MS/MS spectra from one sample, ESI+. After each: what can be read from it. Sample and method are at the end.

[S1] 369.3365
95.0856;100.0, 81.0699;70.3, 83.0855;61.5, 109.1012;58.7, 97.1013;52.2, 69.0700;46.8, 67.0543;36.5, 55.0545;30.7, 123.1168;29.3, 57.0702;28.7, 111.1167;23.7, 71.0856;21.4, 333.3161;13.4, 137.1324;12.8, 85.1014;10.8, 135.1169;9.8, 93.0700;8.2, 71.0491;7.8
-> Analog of FA 22:1; mass difference +30.0106, +CH2O. 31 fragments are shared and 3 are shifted. That gives C23H44O3 ([M+H]+). Eluted at 8.9 min.
Assigned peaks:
- 55.0545 C4H7+
- 57.0702 C4H9+
- 67.0543 C5H7+
- 69.0700 C5H9+
- 71.0491 C4H7O+
- 71.0856 C5H11+
- 81.0699 C6H9+
- 83.0855 C6H11+
- 85.1014 C6H13+
- 93.0700 C7H9+
- 95.0856 C7H11+
- 97.1013 C7H13+
- 109.1012 C8H13+
- 111.1167 C8H15+
- 123.1168 C9H15+
- 135.1169 C10H15+
- 137.1324 C10H17+
- 333.3161 C23H41O+ (loss of 2 H2O)

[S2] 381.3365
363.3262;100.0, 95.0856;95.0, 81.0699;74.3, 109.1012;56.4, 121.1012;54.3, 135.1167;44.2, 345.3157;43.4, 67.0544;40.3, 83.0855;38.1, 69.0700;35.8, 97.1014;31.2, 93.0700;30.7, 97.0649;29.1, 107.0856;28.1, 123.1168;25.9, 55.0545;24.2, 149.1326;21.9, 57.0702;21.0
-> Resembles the [M+H]+ spectrum of FA 18:2;O (m/z 297.2424); the precursor differs by +C6H12. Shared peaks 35, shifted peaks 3. So [M+H]+ of C24H44O3. Suggests C6H12 more (longer chain). The link is tentative. Eluted at 8.9 min.
Assigned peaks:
- 55.0545 C4H7+
- 57.0702 C4H9+
- 67.0544 C5H7+
- 69.0700 C5H9+
- 81.0699 C6H9+
- 83.0855 C6H11+
- 93.0700 C7H9+
- 95.0856 C7H11+
- 97.0649 C6H9O+
- 97.1014 C7H13+
- 107.0856 C8H11+
- 109.1012 C8H13+
- 121.1012 C9H13+
- 123.1168 C9H15+
- 135.1167 C10H15+
- 149.1326 C11H17+
- 345.3157 C24H41O+ (loss of 2 H2O)
- 363.3262 C24H43O2+ (loss of H2O)

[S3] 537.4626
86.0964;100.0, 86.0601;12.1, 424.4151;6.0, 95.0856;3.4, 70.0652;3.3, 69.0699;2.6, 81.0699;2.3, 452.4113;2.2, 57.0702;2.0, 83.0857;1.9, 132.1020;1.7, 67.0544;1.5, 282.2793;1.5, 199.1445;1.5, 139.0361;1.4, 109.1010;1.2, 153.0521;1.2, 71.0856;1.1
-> Composition C32H61N2O4+; not identified further. Estimated probability 0.97. Eluted at 9.0 min.
Assigned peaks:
- 86.0601 C4H8NO+
- 86.0964 C5H12N+
- 424.4151 C27H54NO2+

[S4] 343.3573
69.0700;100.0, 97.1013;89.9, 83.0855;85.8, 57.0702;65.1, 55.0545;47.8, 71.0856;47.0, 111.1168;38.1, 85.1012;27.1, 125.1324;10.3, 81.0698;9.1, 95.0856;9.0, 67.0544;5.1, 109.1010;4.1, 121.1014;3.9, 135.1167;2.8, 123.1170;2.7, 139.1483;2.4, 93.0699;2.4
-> Ion C22H47O2+, likely [M+H]+ of C22H46O2; structure open. Likely class: Fatty Acyls. Estimated probability 0.94. Eluted at 9.0 min.
Assigned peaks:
- 55.0545 C4H7+
- 57.0702 C4H9+
- 67.0544 C5H7+
- 69.0700 C5H9+
- 71.0856 C5H11+
- 81.0698 C6H9+
- 83.0855 C6H11+
- 85.1012 C6H13+
- 95.0856 C7H11+
- 97.1013 C7H13+
- 109.1010 C8H13+
- 111.1168 C8H15+
- 125.1324 C9H17+
Chance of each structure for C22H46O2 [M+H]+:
- 1,22-Docosanediol, OCCCCCCCCCCCCCCCCCCCCCCO 6%
- docosane-1,13-diol, CCCCCCCCCC(O)CCCCCCCCCCCCO 5%
- CC(O)CCCCCCCCCCCCCCCCCCCCO (in silico) 3%
- CCCCCCCCCCC(O)CCCCCCCCCCCO (in silico) 3%
- other 83%

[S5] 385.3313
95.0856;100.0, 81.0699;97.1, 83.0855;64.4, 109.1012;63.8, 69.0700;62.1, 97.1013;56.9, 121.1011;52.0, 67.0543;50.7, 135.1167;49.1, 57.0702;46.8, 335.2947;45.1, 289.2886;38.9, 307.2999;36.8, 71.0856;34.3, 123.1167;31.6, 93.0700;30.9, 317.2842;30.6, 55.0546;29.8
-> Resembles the [M+H]+ spectrum of Methyl 12-hydroxyoctadecanoate (CCCCCCC(O)CCCCCCCCCCC(=O)OC, m/z 315.2894); the precursor differs by +C4H6O. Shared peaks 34, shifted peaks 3. Likely C23H44O4, observed as [M+H]+. The formula is firmer than the structure. Eluted at 9.1 min.
Assigned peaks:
- 55.0546 C4H7+
- 57.0702 C4H9+
- 67.0543 C5H7+
- 69.0700 C5H9+
- 71.0856 C5H11+
- 81.0699 C6H9+
- 83.0855 C6H11+
- 93.0700 C7H9+
- 95.0856 C7H11+
- 97.1013 C7H13+
- 109.1012 C8H13+
- 121.1011 C9H13+
- 123.1167 C9H15+
- 135.1167 C10H15+
- 317.2842 C22H37O+ (loss of CH8O3)
- 335.2947 C22H39O2+ (loss of CH6O2)

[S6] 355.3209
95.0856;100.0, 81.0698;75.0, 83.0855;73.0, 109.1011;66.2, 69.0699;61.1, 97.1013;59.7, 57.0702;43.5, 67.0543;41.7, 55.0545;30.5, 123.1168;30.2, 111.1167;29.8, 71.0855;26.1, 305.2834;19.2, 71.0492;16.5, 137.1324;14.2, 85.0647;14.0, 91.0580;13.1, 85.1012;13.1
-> Composition C22H43O3+; not identified further. Estimated probability 1.00. Eluted at 9.2 min.
Assigned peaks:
- 55.0545 C4H7+
- 57.0702 C4H9+
- 67.0543 C5H7+
- 69.0699 C5H9+
- 71.0492 C4H7O+
- 71.0855 C5H11+
- 81.0698 C6H9+
- 83.0855 C6H11+
- 85.0647 C5H9O+
- 85.1012 C6H13+
- 95.0856 C7H11+
- 97.1013 C7H13+
- 109.1011 C8H13+
- 111.1167 C8H15+
- 123.1168 C9H15+
- 137.1324 C10H17+
- 305.2834 C21H37O+ (loss of CH6O2)

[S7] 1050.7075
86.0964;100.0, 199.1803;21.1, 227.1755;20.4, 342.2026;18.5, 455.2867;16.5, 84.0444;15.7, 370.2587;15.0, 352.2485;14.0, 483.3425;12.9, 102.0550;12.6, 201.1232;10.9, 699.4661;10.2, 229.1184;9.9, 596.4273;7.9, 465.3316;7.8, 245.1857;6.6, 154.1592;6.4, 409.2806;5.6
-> Ion C54H96N7O13+, likely [M+H]+ of C54H95N7O13; structure open. Likely class: Peptidomimetics. Estimated probability 0.98. Eluted at 9.2 min.
Assigned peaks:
- 84.0444 C4H6NO+
- 86.0964 C5H12N+
- 102.0550 C4H8NO2+
- 154.1592 C10H20N+
- 199.1803 C11H23N2O+
- 201.1232 C9H17N2O3+
- 227.1755 C12H23N2O2+
- 229.1184 C10H17N2O4+
- 245.1857 C12H25N2O3+
Chance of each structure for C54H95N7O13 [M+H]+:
- CC(C)CCCCCCCCCC1CC(=O)NC(CCC(=O)O)C(=O)NC(CC(C)C)C(=O)NC(CC(C)C)C(=O)NC(CC(C)C)C(=O)NC(CC(=O)O)C(=O)NC(CC(C)C)C(=O)NC(CC(C)C)C(=O)O1 (in silico) 19%
- [Ile4,7]Surfactin, CCCCCCCCCCCCC1CC(=O)NC(CCC(=O)O)C(=O)NC(CC(C)C)C(=O)NC(CC(C)C)C(=O)NC(C(C)CC)C(=O)NC(CC(=O)O)C(=O)NC(CC(C)C)C(=O)NC(C(C)CC)C(=O)O1 3%
- other 78%

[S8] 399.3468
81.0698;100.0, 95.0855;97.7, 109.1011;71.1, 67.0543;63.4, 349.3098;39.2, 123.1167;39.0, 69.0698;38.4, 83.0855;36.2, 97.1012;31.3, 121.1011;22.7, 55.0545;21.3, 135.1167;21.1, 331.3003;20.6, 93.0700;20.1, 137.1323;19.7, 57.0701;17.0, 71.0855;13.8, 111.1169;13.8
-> Ion C24H47O4+, likely [M+H]+ of C24H46O4; structure open. Estimated probability 0.85. Eluted at 9.2 min.
Assigned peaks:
- 55.0545 C4H7+
- 57.0701 C4H9+
- 67.0543 C5H7+
- 69.0698 C5H9+
- 71.0855 C5H11+
- 81.0698 C6H9+
- 83.0855 C6H11+
- 93.0700 C7H9+
- 95.0855 C7H11+
- 97.1012 C7H13+
- 109.1011 C8H13+
- 111.1169 C8H15+
- 121.1011 C9H13+
- 123.1167 C9H15+
- 135.1167 C10H15+
- 137.1323 C10H17+
- 331.3003 C23H39O+ (loss of CH8O3)
- 349.3098 C23H41O2+ (loss of CH6O2)
Chance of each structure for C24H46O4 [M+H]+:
- Dilauroyl peroxide, CCCCCCCCCCCC(=O)OOC(=O)CCCCCCCCCCC 7%
- CCCCCCCCCCCCCCCCC(C)(O)CC1(C)OC(=O)CC1O 4%
- other 89%

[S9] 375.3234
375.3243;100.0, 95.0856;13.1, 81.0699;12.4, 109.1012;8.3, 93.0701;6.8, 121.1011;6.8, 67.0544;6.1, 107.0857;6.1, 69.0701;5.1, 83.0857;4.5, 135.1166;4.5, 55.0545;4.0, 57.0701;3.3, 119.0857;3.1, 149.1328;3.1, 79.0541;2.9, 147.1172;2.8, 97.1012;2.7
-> Composition C25H43O2+; not identified further. Estimated probability 1.00. Eluted at 9.2 min.
Assigned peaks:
- 55.0545 C4H7+
- 57.0701 C4H9+
- 67.0544 C5H7+
- 69.0701 C5H9+
- 79.0541 C6H7+
- 81.0699 C6H9+
- 83.0857 C6H11+
- 93.0701 C7H9+
- 95.0856 C7H11+
- 97.1012 C7H13+
- 107.0857 C8H11+
- 109.1012 C8H13+
- 119.0857 C9H11+
- 121.1011 C9H13+
- 135.1166 C10H15+
- 147.1172 C11H15+
- 149.1328 C11H17+
- 375.3243 C25H43O2+ precursor

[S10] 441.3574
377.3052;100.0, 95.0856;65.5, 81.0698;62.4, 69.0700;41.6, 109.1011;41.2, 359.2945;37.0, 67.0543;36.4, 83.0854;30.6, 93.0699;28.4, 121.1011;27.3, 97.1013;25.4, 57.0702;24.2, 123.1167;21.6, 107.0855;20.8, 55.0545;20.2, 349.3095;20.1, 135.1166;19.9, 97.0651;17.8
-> Ion C26H49O5+, likely [M+H]+ of C26H48O5; structure open. Estimated probability 0.94. Eluted at 9.3 min.
Assigned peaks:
- 55.0545 C4H7+
- 57.0702 C4H9+
- 67.0543 C5H7+
- 69.0700 C5H9+
- 81.0698 C6H9+
- 83.0854 C6H11+
- 93.0699 C7H9+
- 95.0856 C7H11+
- 97.0651 C6H9O+
- 97.1013 C7H13+
- 107.0855 C8H11+
- 109.1011 C8H13+
- 121.1011 C9H13+
- 123.1167 C9H15+
- 135.1166 C10H15+
- 349.3095 C23H41O2+ (loss of C3H8O3)
- 359.2945 C24H39O2+ (loss of C2H10O3)
- 377.3052 C24H41O3+ (loss of C2H8O2)

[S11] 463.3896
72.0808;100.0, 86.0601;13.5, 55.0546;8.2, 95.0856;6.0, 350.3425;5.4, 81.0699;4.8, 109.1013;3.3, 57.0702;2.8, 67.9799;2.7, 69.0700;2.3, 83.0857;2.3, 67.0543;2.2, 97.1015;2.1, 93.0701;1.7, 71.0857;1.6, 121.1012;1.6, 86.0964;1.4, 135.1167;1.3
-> Composition C28H51N2O3+; not identified further. Estimated probability 0.99. Eluted at 9.3 min.
Assigned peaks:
- 55.0546 C4H7+
- 72.0808 C4H10N+
- 81.0699 C6H9+
- 86.0601 C4H8NO+
- 95.0856 C7H11+
- 350.3425 C23H44NO+

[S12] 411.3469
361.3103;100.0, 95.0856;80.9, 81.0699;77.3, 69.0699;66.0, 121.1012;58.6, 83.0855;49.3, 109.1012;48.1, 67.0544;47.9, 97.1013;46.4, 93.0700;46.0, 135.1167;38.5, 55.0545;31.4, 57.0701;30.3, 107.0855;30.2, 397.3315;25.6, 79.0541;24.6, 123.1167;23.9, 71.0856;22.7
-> Composition C25H47O4+; not identified further. Estimated probability 0.99. Eluted at 9.5 min.
Assigned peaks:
- 55.0545 C4H7+
- 57.0701 C4H9+
- 67.0544 C5H7+
- 69.0699 C5H9+
- 71.0856 C5H11+
- 79.0541 C6H7+
- 81.0699 C6H9+
- 83.0855 C6H11+
- 93.0700 C7H9+
- 95.0856 C7H11+
- 97.1013 C7H13+
- 107.0855 C8H11+
- 109.1012 C8H13+
- 121.1012 C9H13+
- 123.1167 C9H15+
- 135.1167 C10H15+
- 361.3103 C24H41O2+ (loss of CH6O2)
- 397.3315 C24H45O4+ (loss of CH2)

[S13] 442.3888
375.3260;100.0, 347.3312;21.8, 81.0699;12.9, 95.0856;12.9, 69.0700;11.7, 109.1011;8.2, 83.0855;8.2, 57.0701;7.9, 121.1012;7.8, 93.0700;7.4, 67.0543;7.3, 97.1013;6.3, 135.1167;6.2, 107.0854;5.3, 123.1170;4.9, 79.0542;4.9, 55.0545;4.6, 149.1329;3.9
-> Composition C26H52NO4+; not identified further. Estimated probability 0.99. Eluted at 9.5 min.
Assigned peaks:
- 55.0545 C4H7+
- 57.0701 C4H9+
- 67.0543 C5H7+
- 69.0700 C5H9+
- 79.0542 C6H7+
- 81.0699 C6H9+
- 83.0855 C6H11+
- 93.0700 C7H9+
- 95.0856 C7H11+
- 97.1013 C7H13+
- 107.0854 C8H11+
- 109.1011 C8H13+
- 121.1012 C9H13+
- 123.1170 C9H15+
- 135.1167 C10H15+
- 347.3312 C24H43O+ (loss of C2H9NO3)
- 375.3260 C25H43O2+ (loss of CH9NO2)

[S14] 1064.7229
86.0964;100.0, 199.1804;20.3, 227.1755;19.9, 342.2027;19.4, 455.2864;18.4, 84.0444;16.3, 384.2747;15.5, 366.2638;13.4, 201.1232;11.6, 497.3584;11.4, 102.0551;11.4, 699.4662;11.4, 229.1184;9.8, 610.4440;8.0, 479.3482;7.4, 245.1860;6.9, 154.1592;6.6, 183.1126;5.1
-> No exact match. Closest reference: Surfactin D, CC(C)CCCCCCCCCCC1CC(=O)NC(CCC(=O)O)C(=O)NC(CC(C)C)C(=O)NC(CC(C)C)C(=O)NC(C(C)C)C(=O)NC(CC(=O)O)C(=O)NC(CC(C)C)C(=O)NC(CC(C)C)C(=O)O1 ([M+H]+ 1050.7061), shifted by +14.0157 (+CH2). 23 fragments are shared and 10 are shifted. So [M+H]+ of C55H97N7O13. Likely change: one more CH2 (methylated form or homolog). The scaffold is a hypothesis. Eluted at 9.5 min.
Assigned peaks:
- 84.0444 C4H6NO+
- 86.0964 C5H12N+
- 102.0551 C4H8NO2+
- 154.1592 C10H20N+
- 183.1126 C9H15N2O2+
- 199.1804 C11H23N2O+
- 201.1232 C9H17N2O3+
- 227.1755 C12H23N2O2+
- 229.1184 C10H17N2O4+
- 245.1860 C12H25N2O3+

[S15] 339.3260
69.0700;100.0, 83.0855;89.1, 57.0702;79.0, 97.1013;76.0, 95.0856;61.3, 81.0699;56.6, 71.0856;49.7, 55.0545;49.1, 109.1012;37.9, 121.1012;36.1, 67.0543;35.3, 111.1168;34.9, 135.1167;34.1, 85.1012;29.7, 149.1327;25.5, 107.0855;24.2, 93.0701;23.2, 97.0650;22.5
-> Best ion formula, uncertain: C22H43O2+. Estimated probability 0.80. Eluted at 9.5 min.
Assigned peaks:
- 55.0545 C4H7+
- 57.0702 C4H9+
- 67.0543 C5H7+
- 69.0700 C5H9+
- 71.0856 C5H11+
- 81.0699 C6H9+
- 83.0855 C6H11+
- 85.1012 C6H13+
- 93.0701 C7H9+
- 95.0856 C7H11+
- 97.0650 C6H9O+
- 97.1013 C7H13+
- 107.0855 C8H11+
- 109.1012 C8H13+
- 111.1168 C8H15+
- 121.1012 C9H13+
- 135.1167 C10H15+
- 149.1327 C11H17+

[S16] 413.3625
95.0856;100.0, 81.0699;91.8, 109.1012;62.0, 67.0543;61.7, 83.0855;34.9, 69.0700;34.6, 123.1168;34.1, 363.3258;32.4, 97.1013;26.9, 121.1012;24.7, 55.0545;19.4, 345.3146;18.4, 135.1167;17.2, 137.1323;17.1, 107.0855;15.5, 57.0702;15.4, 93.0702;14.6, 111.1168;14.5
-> Ion C25H49O4+, likely [M+H]+ of C25H48O4; structure open. Likely class: Fatty Acyls. Estimated probability 0.96. Eluted at 9.5 min.
Assigned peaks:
- 55.0545 C4H7+
- 57.0702 C4H9+
- 67.0543 C5H7+
- 69.0700 C5H9+
- 81.0699 C6H9+
- 83.0855 C6H11+
- 93.0702 C7H9+
- 95.0856 C7H11+
- 97.1013 C7H13+
- 107.0855 C8H11+
- 109.1012 C8H13+
- 111.1168 C8H15+
- 121.1012 C9H13+
- 123.1168 C9H15+
- 135.1167 C10H15+
- 137.1323 C10H17+
- 345.3146 C24H41O+ (loss of CH8O3)
- 363.3258 C24H43O2+ (loss of CH6O2)
Chance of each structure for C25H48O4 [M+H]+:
- Pentacosanedioic acid, O=C(O)CCCCCCCCCCCCCCCCCCCCCCCC(=O)O 44%
- 2,2,4-tri(propan-2-yl)hexadecanedioic acid, CC(C)C(CCCCCCCCCCCC(=O)O)CC(C(=O)O)(C(C)C)C(C)C 3%
- other 53%

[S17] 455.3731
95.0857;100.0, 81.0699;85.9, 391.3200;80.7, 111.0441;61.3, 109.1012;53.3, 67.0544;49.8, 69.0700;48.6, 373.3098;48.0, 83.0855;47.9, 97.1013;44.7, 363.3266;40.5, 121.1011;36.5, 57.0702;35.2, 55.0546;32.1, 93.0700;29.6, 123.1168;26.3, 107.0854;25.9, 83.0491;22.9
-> Level 3: related to MG 24:1, with +O -H2 (+13.9793 Da). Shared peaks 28, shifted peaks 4. That gives C27H50O5 ([M+H]+). Treat the relationship as a lead only. Eluted at 9.7 min.
Assigned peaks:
- 55.0546 C4H7+
- 57.0702 C4H9+
- 67.0544 C5H7+
- 69.0700 C5H9+
- 81.0699 C6H9+
- 83.0491 C5H7O+
- 83.0855 C6H11+
- 93.0700 C7H9+
- 95.0857 C7H11+
- 97.1013 C7H13+
- 107.0854 C8H11+
- 109.1012 C8H13+
- 111.0441 C6H7O2+
- 121.1011 C9H13+
- 123.1168 C9H15+

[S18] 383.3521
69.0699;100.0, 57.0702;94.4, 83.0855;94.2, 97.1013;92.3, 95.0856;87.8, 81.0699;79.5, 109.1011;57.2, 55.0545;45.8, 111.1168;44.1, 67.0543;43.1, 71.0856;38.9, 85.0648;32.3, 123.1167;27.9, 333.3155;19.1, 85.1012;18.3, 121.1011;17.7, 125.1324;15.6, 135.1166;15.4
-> Composition C24H47O3+; not identified further. Likely class: Fatty Acyls. Estimated probability 1.00. Eluted at 9.8 min.
Assigned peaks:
- 55.0545 C4H7+
- 57.0702 C4H9+
- 67.0543 C5H7+
- 69.0699 C5H9+
- 71.0856 C5H11+
- 81.0699 C6H9+
- 83.0855 C6H11+
- 85.0648 C5H9O+
- 85.1012 C6H13+
- 95.0856 C7H11+
- 97.1013 C7H13+
- 109.1011 C8H13+
- 111.1168 C8H15+
- 121.1011 C9H13+
- 123.1167 C9H15+
- 125.1324 C9H17+
- 135.1166 C10H15+
- 333.3155 C23H41O+ (loss of CH6O2)

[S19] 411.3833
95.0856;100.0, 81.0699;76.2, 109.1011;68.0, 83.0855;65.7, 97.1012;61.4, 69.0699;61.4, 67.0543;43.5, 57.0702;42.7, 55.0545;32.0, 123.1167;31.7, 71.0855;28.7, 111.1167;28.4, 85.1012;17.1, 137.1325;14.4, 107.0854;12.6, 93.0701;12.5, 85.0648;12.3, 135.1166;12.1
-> Composition C26H51O3+; not identified further. Estimated probability 0.99. Eluted at 9.9 min.
Assigned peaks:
- 55.0545 C4H7+
- 57.0702 C4H9+
- 67.0543 C5H7+
- 69.0699 C5H9+
- 71.0855 C5H11+
- 81.0699 C6H9+
- 83.0855 C6H11+
- 85.0648 C5H9O+
- 85.1012 C6H13+
- 93.0701 C7H9+
- 95.0856 C7H11+
- 97.1012 C7H13+
- 107.0854 C8H11+
- 109.1011 C8H13+
- 111.1167 C8H15+
- 123.1167 C9H15+
- 135.1166 C10H15+
- 137.1325 C10H17+

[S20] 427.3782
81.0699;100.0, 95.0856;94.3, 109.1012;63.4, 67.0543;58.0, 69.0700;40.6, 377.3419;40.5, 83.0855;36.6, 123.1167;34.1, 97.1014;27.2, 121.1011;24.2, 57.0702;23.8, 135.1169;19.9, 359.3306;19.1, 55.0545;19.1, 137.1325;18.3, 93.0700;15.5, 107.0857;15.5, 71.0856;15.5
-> Ion C26H51O4+, likely [M+H]+ of C26H50O4; structure open. Likely class: Fatty Acyls. Estimated probability 0.94. Eluted at 9.9 min.
Assigned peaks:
- 55.0545 C4H7+
- 57.0702 C4H9+
- 67.0543 C5H7+
- 69.0700 C5H9+
- 71.0856 C5H11+
- 81.0699 C6H9+
- 83.0855 C6H11+
- 93.0700 C7H9+
- 95.0856 C7H11+
- 97.1014 C7H13+
- 107.0857 C8H11+
- 109.1012 C8H13+
- 121.1011 C9H13+
- 123.1167 C9H15+
- 135.1169 C10H15+
- 137.1325 C10H17+
- 359.3306 C25H43O+ (loss of CH8O3)
- 377.3419 C25H45O2+ (loss of CH6O2)
Chance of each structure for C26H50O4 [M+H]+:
- Hexacosanedioate, O=C(O)CCCCCCCCCCCCCCCCCCCCCCCCC(=O)O 46%
- other 54%

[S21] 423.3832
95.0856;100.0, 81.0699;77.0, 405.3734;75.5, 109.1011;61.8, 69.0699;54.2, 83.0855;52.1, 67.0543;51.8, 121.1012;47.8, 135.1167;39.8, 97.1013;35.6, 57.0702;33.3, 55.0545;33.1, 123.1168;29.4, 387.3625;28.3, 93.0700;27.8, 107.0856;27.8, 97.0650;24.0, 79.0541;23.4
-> Composition C27H51O3+; not identified further. Likely class: Fatty Acyls. Estimated probability 0.98. Eluted at 9.9 min.
Assigned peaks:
- 55.0545 C4H7+
- 57.0702 C4H9+
- 67.0543 C5H7+
- 69.0699 C5H9+
- 79.0541 C6H7+
- 81.0699 C6H9+
- 83.0855 C6H11+
- 93.0700 C7H9+
- 95.0856 C7H11+
- 97.0650 C6H9O+
- 97.1013 C7H13+
- 107.0856 C8H11+
- 109.1011 C8H13+
- 121.1012 C9H13+
- 123.1168 C9H15+
- 135.1167 C10H15+
- 387.3625 C27H47O+ (loss of 2 H2O)
- 405.3734 C27H49O2+ (loss of H2O)

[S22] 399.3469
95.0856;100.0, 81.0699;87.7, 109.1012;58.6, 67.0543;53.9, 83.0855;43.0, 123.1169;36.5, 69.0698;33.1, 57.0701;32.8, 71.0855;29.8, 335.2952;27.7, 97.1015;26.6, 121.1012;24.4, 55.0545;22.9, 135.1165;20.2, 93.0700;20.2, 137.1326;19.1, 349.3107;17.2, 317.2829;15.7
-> Ion C24H47O4+, likely [M+H]+ of C24H46O4; structure open. Estimated probability 0.85. Eluted at 9.9 min.
Assigned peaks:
- 55.0545 C4H7+
- 57.0701 C4H9+
- 67.0543 C5H7+
- 69.0698 C5H9+
- 71.0855 C5H11+
- 81.0699 C6H9+
- 83.0855 C6H11+
- 93.0700 C7H9+
- 95.0856 C7H11+
- 97.1015 C7H13+
- 109.1012 C8H13+
- 121.1012 C9H13+
- 123.1169 C9H15+
- 135.1165 C10H15+
- 137.1326 C10H17+
- 317.2829 C22H37O+ (loss of C2H10O3)
- 335.2952 C22H39O2+ (loss of C2H8O2)
- 349.3107 C23H41O2+ (loss of CH6O2)
Chance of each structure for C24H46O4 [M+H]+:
- Dilauroyl peroxide, CCCCCCCCCCCC(=O)OOC(=O)CCCCCCCCCCC 7%
- CCCCCCCCCCCCCCCCC(C)(O)CC1(C)OC(=O)CC1O 4%
- other 89%

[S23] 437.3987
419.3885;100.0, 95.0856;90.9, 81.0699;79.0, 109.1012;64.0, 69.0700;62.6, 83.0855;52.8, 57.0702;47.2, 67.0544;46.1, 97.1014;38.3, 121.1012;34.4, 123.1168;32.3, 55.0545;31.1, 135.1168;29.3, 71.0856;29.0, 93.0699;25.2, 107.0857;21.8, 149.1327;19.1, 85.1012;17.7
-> Composition C28H53O3+; not identified further. Likely class: Fatty Acyls. Estimated probability 0.97. Eluted at 9.9 min.
Assigned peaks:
- 55.0545 C4H7+
- 57.0702 C4H9+
- 67.0544 C5H7+
- 69.0700 C5H9+
- 71.0856 C5H11+
- 81.0699 C6H9+
- 83.0855 C6H11+
- 85.1012 C6H13+
- 93.0699 C7H9+
- 95.0856 C7H11+
- 97.1014 C7H13+
- 107.0857 C8H11+
- 109.1012 C8H13+
- 121.1012 C9H13+
- 123.1168 C9H15+
- 135.1168 C10H15+
- 149.1327 C11H17+
- 419.3885 C28H51O2+ (loss of H2O)

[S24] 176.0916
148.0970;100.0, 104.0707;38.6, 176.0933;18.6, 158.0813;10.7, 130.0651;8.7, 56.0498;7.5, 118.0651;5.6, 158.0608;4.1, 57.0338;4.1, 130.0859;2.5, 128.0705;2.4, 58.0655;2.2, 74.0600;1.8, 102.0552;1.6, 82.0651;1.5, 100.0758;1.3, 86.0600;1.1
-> Ion C7H14NO4+, likely [M+H]+ of C7H13NO4; structure open. Likely class: Carboxylic acids and derivatives. Estimated probability 0.80. Eluted at 10.1 min.
Assigned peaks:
- 56.0498 C3H6N+
- 57.0338 C3H5O+
- 104.0707 C4H10NO2+ (loss of C3H4O2)
- 148.0970 C6H14NO3+ (loss of CO)
- 158.0813 C7H12NO3+ (loss of H2O)
- 176.0933 C7H14NO4+ precursor
Chance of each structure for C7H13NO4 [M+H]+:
- O=C1OCCC1NCC(O)CO (in silico) 6%
- O=C1OCCC1NC(CO)CO (in silico) 5%
- 5,5-bis(hydroxymethyl)-3-methylmorpholin-2-one, CC1NC(CO)(CO)COC1=O 4%
- other 85%

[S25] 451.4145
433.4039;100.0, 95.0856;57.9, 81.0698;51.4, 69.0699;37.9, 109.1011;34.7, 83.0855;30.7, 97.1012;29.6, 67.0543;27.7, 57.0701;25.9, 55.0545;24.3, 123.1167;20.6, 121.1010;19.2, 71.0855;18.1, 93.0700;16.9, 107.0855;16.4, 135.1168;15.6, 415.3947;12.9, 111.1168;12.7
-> Composition C29H55O3+; not identified further. Estimated probability 0.92. Eluted at 10.1 min.
Assigned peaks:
- 55.0545 C4H7+
- 57.0701 C4H9+
- 67.0543 C5H7+
- 69.0699 C5H9+
- 71.0855 C5H11+
- 81.0698 C6H9+
- 83.0855 C6H11+
- 93.0700 C7H9+
- 95.0856 C7H11+
- 97.1012 C7H13+
- 107.0855 C8H11+
- 109.1011 C8H13+
- 111.1168 C8H15+
- 121.1010 C9H13+
- 123.1167 C9H15+
- 135.1168 C10H15+
- 415.3947 C29H51O+ (loss of 2 H2O)
- 433.4039 C29H53O2+ (loss of H2O)

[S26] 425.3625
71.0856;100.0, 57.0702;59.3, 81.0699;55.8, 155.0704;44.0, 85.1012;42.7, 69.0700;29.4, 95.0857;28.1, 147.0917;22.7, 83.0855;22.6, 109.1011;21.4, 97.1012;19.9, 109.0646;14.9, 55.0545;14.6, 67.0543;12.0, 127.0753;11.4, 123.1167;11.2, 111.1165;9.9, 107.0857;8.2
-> Ion C26H49O4+, likely [M+H]+ of C26H48O4; structure open. Estimated probability 0.95. Eluted at 10.2 min.
Assigned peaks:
- 55.0545 C4H7+
- 57.0702 C4H9+
- 67.0543 C5H7+
- 69.0700 C5H9+
- 71.0856 C5H11+
- 81.0699 C6H9+
- 83.0855 C6H11+
- 85.1012 C6H13+
- 95.0857 C7H11+
- 97.1012 C7H13+
- 107.0857 C8H11+
- 109.0646 C7H9O+
- 109.1011 C8H13+
- 111.1165 C8H15+
- 123.1167 C9H15+
- 127.0753 C7H11O2+
- 155.0704 C8H11O3+
Chance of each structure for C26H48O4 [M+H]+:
- DINCH, CC(C)CCCCCCOC(=O)C1CCCCC1C(=O)OCCCCCCC(C)C 22%
- CC(C)CCCCCCCCCCCCCCCOC(=O)C1CCCCC1C(=O)O 10%
- other 68%

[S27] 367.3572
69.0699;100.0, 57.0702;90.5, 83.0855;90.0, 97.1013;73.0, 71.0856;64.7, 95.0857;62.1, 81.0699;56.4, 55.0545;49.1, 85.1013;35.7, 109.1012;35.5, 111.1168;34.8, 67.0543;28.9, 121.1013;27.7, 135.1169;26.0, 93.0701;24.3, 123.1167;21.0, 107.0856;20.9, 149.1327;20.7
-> Composition C24H47O2+; not identified further. Estimated probability 1.00. Eluted at 10.3 min.
Assigned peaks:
- 55.0545 C4H7+
- 57.0702 C4H9+
- 67.0543 C5H7+
- 69.0699 C5H9+
- 71.0856 C5H11+
- 81.0699 C6H9+
- 83.0855 C6H11+
- 85.1013 C6H13+
- 93.0701 C7H9+
- 95.0857 C7H11+
- 97.1013 C7H13+
- 107.0856 C8H11+
- 109.1012 C8H13+
- 111.1168 C8H15+
- 121.1013 C9H13+
- 123.1167 C9H15+
- 135.1169 C10H15+
- 149.1327 C11H17+

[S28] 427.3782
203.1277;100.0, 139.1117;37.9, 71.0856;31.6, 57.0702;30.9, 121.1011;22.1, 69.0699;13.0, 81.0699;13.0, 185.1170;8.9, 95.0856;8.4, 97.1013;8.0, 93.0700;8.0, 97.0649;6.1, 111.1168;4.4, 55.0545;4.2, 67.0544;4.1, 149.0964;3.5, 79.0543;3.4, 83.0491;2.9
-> Ion C26H51O4+, likely [M+H]+ of C26H50O4; structure open. Likely class: Fatty Acyls. Estimated probability 0.98. Eluted at 10.3 min.
Assigned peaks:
- 55.0545 C4H7+
- 57.0702 C4H9+
- 67.0544 C5H7+
- 69.0699 C5H9+
- 71.0856 C5H11+
- 81.0699 C6H9+
- 93.0700 C7H9+
- 95.0856 C7H11+
- 97.0649 C6H9O+
- 97.1013 C7H13+
- 111.1168 C8H15+
- 121.1011 C9H13+
- 139.1117 C9H15O+
- 185.1170 C10H17O3+
- 203.1277 C10H19O4+
Chance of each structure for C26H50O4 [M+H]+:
- bis (2ethylhexyl) sebacate, CCCCC(CC)COC(=O)CCCCCCCCC(=O)OCC(CC)CCCC 11%
- Dioctyl sebacate, CCCCCCCCOC(=O)CCCCCCCCC(=O)OCCCCCCCC 8%
- other 81%

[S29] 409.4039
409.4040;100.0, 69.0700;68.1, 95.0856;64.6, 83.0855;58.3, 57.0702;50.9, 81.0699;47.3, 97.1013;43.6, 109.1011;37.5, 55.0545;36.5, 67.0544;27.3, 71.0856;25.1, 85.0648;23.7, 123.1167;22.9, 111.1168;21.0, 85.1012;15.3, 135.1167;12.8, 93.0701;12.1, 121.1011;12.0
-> Ion C27H53O2+, likely [M+H]+ of C27H52O2; structure open. Estimated probability 0.87. Eluted at 10.3 min.
Assigned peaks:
- 55.0545 C4H7+
- 57.0702 C4H9+
- 67.0544 C5H7+
- 69.0700 C5H9+
- 71.0856 C5H11+
- 81.0699 C6H9+
- 83.0855 C6H11+
- 85.0648 C5H9O+
- 85.1012 C6H13+
- 93.0701 C7H9+
- 95.0856 C7H11+
- 97.1013 C7H13+
- 109.1011 C8H13+
- 111.1168 C8H15+
- 121.1011 C9H13+
- 123.1167 C9H15+
- 135.1167 C10H15+
- 409.4040 C27H53O2+ precursor

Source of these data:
Source given for the study: community of bacterial strains
MS platform: Q Exactive Plus
Preparation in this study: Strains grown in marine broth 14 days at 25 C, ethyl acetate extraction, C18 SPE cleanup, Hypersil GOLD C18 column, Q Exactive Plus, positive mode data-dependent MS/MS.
Study design: Bacterial strains were isolated from the Neptune's Cup sponge Cliona patera, grown in marine broth and extracted with ethyl acetate. Extracts of quorum sensing inhibitory strains were profiled by LC-MS/MS molecular networking to compare their chemistry.
Setting: sponge inner cup
Medium: marine broth
Material: bacterial culture ethyl acetate extract
Method: Q Exactive Plus, C18, positive mode
Extract: ethyl acetate
Data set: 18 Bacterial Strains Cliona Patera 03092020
